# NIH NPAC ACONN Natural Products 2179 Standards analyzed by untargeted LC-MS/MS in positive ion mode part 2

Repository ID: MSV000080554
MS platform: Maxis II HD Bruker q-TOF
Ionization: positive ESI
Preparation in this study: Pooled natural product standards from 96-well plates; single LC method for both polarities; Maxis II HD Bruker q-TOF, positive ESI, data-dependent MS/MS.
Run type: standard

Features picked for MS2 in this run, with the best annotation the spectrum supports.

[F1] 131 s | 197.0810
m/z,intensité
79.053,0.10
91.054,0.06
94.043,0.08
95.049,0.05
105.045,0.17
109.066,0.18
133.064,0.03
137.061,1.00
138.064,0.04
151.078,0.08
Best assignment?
Ion C10H13O4+, likely [M+H]+ of C10H12O4; structure open.

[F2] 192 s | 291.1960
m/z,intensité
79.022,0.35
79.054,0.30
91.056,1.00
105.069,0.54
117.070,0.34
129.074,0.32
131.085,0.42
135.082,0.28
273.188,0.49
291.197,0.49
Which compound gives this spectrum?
Ion formula C18H27O3+; adduct and structure open.

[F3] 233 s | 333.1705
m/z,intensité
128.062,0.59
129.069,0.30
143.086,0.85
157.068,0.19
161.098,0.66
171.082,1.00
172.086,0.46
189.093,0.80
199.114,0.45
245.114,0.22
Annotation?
Ion C19H25O5+, likely [M+H]+ of C19H24O5; structure open.
Chance of each structure for C19H24O5 [M+H]+: 21% CCCC(=O)OC1CC(C)=C2C(=O)C=C(C)C2C2OC(=O)C(C)C12; 3% C=C1CC(OC(=O)CCC)C2C(=C)C(=O)OC2C2C(C)C(=O)CC12; 76% other

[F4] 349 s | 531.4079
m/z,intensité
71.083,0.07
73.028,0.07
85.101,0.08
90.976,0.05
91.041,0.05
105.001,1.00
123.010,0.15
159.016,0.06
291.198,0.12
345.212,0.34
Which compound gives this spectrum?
Ion C30H59O5S+, likely [M+H]+ of C30H58O5S; structure open. Class: Carboxylic acids and derivatives.
Chance of each structure for C30H58O5S [M+H]+: 44% Didodecyl 3,3'-sulphinylbispropionate, CCCCCCCCCCCCOC(=O)CC[S+]([O-])CCC(=O)OCCCCCCCCCCCC; 4% CCCCCCCCCCCCOC(=O)CCSCCC(=O)OCCCCCCC(O)CCCCC; 3% CCCCCCCCCCCCOC(=O)CCSCC(O)C(=O)OCCCCCCCCCCCC; 3% CCCCCCCCCCCCOC(=O)CCSCCC(=O)OCCCCCCCCCCCCO (in silico); 46% other
